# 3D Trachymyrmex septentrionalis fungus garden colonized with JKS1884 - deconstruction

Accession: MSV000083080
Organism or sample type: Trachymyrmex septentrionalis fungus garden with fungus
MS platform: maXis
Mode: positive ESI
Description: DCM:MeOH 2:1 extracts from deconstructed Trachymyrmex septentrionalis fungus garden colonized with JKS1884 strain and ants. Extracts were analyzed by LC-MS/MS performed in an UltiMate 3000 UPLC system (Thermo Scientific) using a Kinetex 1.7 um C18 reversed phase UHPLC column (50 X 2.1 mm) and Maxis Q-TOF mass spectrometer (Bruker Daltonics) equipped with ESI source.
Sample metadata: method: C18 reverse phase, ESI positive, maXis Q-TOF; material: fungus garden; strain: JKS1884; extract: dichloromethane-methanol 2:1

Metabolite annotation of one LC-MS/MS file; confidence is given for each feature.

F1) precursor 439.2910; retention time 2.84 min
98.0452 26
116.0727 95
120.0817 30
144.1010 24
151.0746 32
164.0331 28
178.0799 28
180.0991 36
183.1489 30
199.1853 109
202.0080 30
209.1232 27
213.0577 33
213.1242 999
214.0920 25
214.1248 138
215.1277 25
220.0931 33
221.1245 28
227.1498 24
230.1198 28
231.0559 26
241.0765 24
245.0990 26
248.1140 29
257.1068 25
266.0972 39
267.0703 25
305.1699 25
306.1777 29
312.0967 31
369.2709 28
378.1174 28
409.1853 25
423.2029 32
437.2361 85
Likely formula C22H38N4O5 ([M+H]+, ion C22H39N4O5+). Class: Polypeptides. Confidence 0.92.
Peak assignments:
- 213.1242 = C10H17N2O3+
Ranked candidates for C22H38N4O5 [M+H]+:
- CCC(C)C(N)C(=O)NC(CC(C)C)C(=O)N1CCCC1C(=O)N1CCCC1C(=O)O: 15%
- CCC(C)C(NC(=O)C(N)CC(C)C)C(=O)N1CCCC1C(=O)N1CCCC1C(=O)O (in silico): 6%
- CC(C)CC(N)C(=O)NC(CC(C)C)C(=O)N1CCCC1C(=O)N1CCCC1C(=O)O (in silico): 5%
- CCC(C)C(N)C(=O)NC(C(=O)N1CCCC1C(=O)N1CCCC1C(=O)O)C(C)CC (in silico): 4%
- none of these: 70%

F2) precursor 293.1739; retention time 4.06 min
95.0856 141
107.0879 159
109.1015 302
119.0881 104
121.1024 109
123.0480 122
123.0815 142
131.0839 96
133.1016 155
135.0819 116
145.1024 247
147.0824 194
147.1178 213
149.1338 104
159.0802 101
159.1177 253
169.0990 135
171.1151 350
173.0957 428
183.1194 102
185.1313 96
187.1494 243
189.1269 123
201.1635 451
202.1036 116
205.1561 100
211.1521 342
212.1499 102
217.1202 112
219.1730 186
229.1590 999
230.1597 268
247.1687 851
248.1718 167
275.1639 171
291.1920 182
Likely formula C17H24O4 ([M+H]+, ion C17H25O4+). Confidence 0.93.
Peak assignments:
- 95.0856 = C7H11+
- 109.1015 = C8H13+
- 121.1024 = C9H13+
- 123.0815 = C8H11O+
- 133.1016 = C10H13+
- 145.1024 = C11H13+
- 147.1178 = C11H15+
- 159.0802 = C11H11O+
- 159.1177 = C12H15+
- 173.0957 = C12H13O+
- 187.1494 = C14H19+
- 189.1269 = C13H17O+
- 201.1635 = C15H21+
- 229.1590 = C16H21O+
- 247.1687 = C16H23O2+
- 275.1639 = C17H23O3+
Ranked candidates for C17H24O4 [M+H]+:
- Aquilarabietic acid K, CC1(C(=O)O)CCCC2(C)C3CCC(=O)CC3C(=O)CC12: 40%
- CC1(C(=O)O)CCCC2(C)C1CCC13OC1C(=O)CCC23: 6%
- CC1(C(=O)O)CCCC2(C)C1CCC1=CC(=O)CCC12O: 5%
- none of these: 49%

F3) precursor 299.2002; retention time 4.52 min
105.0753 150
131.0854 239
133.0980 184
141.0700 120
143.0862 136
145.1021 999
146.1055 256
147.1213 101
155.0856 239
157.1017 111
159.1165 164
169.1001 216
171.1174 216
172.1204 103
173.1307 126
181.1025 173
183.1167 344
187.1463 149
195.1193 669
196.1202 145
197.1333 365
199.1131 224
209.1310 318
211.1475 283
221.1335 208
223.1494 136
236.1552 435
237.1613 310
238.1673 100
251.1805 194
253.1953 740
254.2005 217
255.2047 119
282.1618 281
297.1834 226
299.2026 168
The ion is C20H27O2+. Confidence 1.00.
Peak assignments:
- 131.0854 = C10H11+
- 141.0700 = C11H9+
- 143.0862 = C11H11+
- 145.1021 = C11H13+
- 155.0856 = C12H11+
- 157.1017 = C12H13+
- 159.1165 = C12H15+
- 171.1174 = C13H15+
- 181.1025 = C14H13+
- 183.1167 = C14H15+
- 197.1333 = C15H17+
- 199.1131 = C14H15O+
- 211.1475 = C16H19+
- 221.1335 = C17H17+
- 223.1494 = C17H19+
- 236.1552 = C18H20+•
- 251.1805 = C19H23+
- 253.1953 = C19H25+
- 299.2026 = precursor

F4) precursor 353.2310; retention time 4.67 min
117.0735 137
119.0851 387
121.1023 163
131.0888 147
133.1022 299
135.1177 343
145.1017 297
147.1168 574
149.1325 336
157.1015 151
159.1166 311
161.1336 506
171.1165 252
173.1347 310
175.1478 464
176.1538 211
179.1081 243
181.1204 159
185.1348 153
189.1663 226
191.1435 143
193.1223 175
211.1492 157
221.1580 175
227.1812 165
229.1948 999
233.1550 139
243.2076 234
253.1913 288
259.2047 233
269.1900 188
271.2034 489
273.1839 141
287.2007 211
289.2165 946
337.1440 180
Likely formula C20H32O5 ([M+H]+, ion C20H33O5+). Confidence 0.97.
Peak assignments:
- 119.0851 = C9H11+
- 121.1023 = C9H13+
- 133.1022 = C10H13+
- 135.1177 = C10H15+
- 145.1017 = C11H13+
- 147.1168 = C11H15+
- 149.1325 = C11H17+
- 157.1015 = C12H13+
- 159.1166 = C12H15+
- 161.1336 = C12H17+
- 171.1165 = C13H15+
- 175.1478 = C13H19+
- 191.1435 = C13H19O+
- 193.1223 = C12H17O2+
- 229.1948 = C17H25+
- 233.1550 = C15H21O2+
- 259.2047 = C18H27O+
- 269.1900 = C19H25O+
- 273.1839 = C18H25O2+
- 287.2007 = C19H27O2+
- 289.2165 = C19H29O2+

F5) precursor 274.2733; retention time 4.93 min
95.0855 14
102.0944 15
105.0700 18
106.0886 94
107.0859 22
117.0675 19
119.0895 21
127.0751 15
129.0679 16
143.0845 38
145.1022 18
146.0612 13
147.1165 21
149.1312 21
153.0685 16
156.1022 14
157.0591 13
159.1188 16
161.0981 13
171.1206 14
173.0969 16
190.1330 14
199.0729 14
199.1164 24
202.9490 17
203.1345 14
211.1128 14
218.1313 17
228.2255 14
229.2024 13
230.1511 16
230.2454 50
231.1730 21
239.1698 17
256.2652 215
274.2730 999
The ion is C16H36NO2+. Confidence 0.97.
Peak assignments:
- 95.0855 = C7H11+
- 107.0859 = C8H11+
- 256.2652 = C16H34NO+
- 274.2730 = precursor
Ranked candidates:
- Palmitic acid, CCCCCCCCCCCCCCCC(=O)O as [M+NH4]+: 25%
- Lauryldiethanolamine, CCCCCCCCCCCCN(CCO)CCO as [M+H]+: 11%
- none of these: 64%

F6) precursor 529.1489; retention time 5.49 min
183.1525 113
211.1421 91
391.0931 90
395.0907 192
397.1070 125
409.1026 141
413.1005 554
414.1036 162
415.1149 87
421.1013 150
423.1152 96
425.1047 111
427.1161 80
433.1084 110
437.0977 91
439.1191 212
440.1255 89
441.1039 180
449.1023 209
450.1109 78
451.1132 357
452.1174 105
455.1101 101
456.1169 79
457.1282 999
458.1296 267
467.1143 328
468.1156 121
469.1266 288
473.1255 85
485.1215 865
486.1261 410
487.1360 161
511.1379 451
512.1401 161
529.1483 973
Likely formula C30H24O9 ([M+H]+, ion C30H25O9+). Confidence 0.93.
Peak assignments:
- 395.0907 = C25H15O5+
- 397.1070 = C25H17O5+
- 413.1005 = C25H17O6+
- 425.1047 = C26H17O6+
- 427.1161 = C26H19O6+
- 433.1084 = C28H17O5+
- 439.1191 = C27H19O6+
- 449.1023 = C28H17O6+
- 457.1282 = C27H21O7+
- 467.1143 = C28H19O7+
- 469.1266 = C28H21O7+
- 473.1255 = C27H21O8+
- 485.1215 = C28H21O8+
- 511.1379 = C30H23O8+
- 529.1483 = precursor
Ranked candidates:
- Chrysoaphin-sl-1, CC1OC(C)C2OC3=CC(=O)c4c(O)c5c6c7c8c9c(c(O)c1c2c9c3c47)C(=O)CC8(O)OC6C(C)OC5C as [M+H]+: 26%
- xanthoaphin, CC1OC(C)C2OC3(O)CC(=O)c4c(O)c5c6c7c8c9c(c(O)c1c2c9c3c47)C(=O)CC8(O)OC6C(C)OC5C as [M+H-H2O]+: 12%
- none of these: 62%

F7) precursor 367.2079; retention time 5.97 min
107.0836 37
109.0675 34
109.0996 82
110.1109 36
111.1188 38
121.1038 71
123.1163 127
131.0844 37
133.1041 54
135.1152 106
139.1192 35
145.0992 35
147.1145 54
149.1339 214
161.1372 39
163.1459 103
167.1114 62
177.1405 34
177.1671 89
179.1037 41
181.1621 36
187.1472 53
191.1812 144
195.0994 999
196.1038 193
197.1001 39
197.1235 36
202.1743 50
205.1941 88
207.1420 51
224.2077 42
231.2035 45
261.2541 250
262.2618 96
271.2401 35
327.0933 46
The ion is C18H32NaO6+. Confidence 0.97.
Peak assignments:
- 123.1163 = C9H15+
- 179.1037 = C9H16NaO2+
- 195.0994 = C9H16NaO3+

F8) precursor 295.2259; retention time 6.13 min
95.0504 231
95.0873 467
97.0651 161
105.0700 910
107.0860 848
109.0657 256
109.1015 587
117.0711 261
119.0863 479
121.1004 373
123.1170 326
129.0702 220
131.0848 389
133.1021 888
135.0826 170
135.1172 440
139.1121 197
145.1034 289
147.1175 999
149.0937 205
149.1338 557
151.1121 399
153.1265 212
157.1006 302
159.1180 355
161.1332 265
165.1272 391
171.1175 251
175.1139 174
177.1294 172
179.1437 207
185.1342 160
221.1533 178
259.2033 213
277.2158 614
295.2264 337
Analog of 6-Oxocativic acid (CC1=CC(=O)C2C(C)(C)CCCC2(C)C1CCC(C)CC(=O)O); mass difference -26.0157, -C2H2. Likely C18H30O3, observed as [M+H]+. The scaffold is a hypothesis.
Peak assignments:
- 97.0651 = C6H9O+
- 105.0700 = C8H9+
- 107.0860 = C8H11+
- 109.0657 = C7H9O+
- 109.1015 = C8H13+
- 119.0863 = C9H11+
- 123.1170 = C9H15+
- 133.1021 = C10H13+
- 135.1172 = C10H15+
- 139.1121 = C9H15O+
- 147.1175 = C11H15+
- 151.1121 = C10H15O+
- 159.1180 = C12H15+
- 161.1332 = C12H17+
- 165.1272 = C11H17O+
- 179.1437 = C12H19O+
- 221.1533 = C14H21O2+
- 277.2158 = C18H29O2+
- 295.2264 = precursor

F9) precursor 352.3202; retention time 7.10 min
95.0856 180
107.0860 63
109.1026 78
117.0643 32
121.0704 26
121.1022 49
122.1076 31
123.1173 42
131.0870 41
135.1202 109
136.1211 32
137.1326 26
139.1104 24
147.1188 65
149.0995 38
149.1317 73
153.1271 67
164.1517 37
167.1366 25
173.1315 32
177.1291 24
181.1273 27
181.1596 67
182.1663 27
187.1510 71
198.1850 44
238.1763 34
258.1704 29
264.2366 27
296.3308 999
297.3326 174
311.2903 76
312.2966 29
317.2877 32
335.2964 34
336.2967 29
The ion is C22H42NO2+. Confidence 0.97.
Peak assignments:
- 95.0856 = C7H11+
- 107.0860 = C8H11+
- 121.1022 = C9H13+
- 123.1173 = C9H15+
- 153.1271 = C10H17O+
- 181.1596 = C12H21O+
- 198.1850 = C12H24NO+
- 296.3308 = C20H42N+

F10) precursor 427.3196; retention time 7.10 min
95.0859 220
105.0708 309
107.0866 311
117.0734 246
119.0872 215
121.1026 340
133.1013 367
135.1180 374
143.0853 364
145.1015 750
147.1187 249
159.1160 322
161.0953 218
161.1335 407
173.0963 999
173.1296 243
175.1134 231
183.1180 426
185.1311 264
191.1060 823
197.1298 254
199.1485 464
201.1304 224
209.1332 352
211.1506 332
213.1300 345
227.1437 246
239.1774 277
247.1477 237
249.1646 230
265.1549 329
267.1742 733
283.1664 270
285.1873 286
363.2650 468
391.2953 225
The ion is C28H43O3+. Confidence 0.99.
Peak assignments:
- 95.0859 = C7H11+
- 105.0708 = C8H9+
- 107.0866 = C8H11+
- 133.1013 = C10H13+
- 135.1180 = C10H15+
- 143.0853 = C11H11+
- 145.1015 = C11H13+
- 161.1335 = C12H17+
- 173.0963 = C12H13O+
- 183.1180 = C14H15+
- 191.1060 = C12H15O2+
- 199.1485 = C15H19+
- 209.1332 = C16H17+
- 227.1437 = C16H19O+
- 267.1742 = C19H23O+

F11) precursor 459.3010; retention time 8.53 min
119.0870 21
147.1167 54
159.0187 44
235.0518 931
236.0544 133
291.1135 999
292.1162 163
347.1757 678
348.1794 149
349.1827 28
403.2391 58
Likely formula C28H43O3P ([M+H]+, ion C28H44O3P+). Confidence 0.91.
Peak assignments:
- 147.1167 = C11H15+
- 235.0518 = C12H12O3P+
- 291.1135 = C16H20O3P+
- 347.1757 = C20H28O3P+
- 403.2391 = C24H36O3P+
Ranked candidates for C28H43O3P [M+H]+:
- bis(2,4-ditert-butylphenyl) hydrogen phosphite, CC(C)(C)c1ccc(OP(O)Oc2ccc(C(C)(C)C)cc2C(C)(C)C)c(C(C)(C)C)c1: 49%
- bis(3,5-ditert-butylphenyl) hydrogen phosphite, CC(C)(C)c1cc(OP(O)Oc2cc(C(C)(C)C)cc(C(C)(C)C)c2)cc(C(C)(C)C)c1: 3%
- bis(3,4-ditert-butylphenyl) hydrogen phosphite, CC(C)(C)c1ccc(OP(O)Oc2ccc(C(C)(C)C)c(C(C)(C)C)c2)cc1C(C)(C)C: 3%
- none of these: 45%

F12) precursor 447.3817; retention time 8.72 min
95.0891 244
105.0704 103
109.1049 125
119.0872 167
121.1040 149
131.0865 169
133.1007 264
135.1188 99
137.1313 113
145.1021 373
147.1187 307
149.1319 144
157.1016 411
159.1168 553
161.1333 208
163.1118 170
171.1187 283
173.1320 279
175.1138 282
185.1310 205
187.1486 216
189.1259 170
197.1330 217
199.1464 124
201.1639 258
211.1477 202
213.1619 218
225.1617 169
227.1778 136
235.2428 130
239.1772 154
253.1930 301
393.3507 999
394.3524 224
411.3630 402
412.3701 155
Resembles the [M+H-2H2O]+ spectrum of 5beta-Bufol (CC(CCCC(C)(O)CO)C1CCC2C3C(O)CC4CC(O)CCC4(C)C3CC(O)C12C, m/z 417.3363); the precursor differs by +C2H6. Ion formula C29H51O3+. The formula is firmer than the structure.
Peak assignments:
- 105.0704 = C8H9+
- 131.0865 = C10H11+
- 133.1007 = C10H13+
- 145.1021 = C11H13+
- 149.1319 = C11H17+
- 157.1016 = C12H13+
- 159.1168 = C12H15+
- 161.1333 = C12H17+
- 173.1320 = C13H17+
- 187.1486 = C14H19+
- 197.1330 = C15H17+
- 201.1639 = C15H21+
- 211.1477 = C16H19+
- 393.3507 = C29H45+
- 411.3630 = C29H47O+
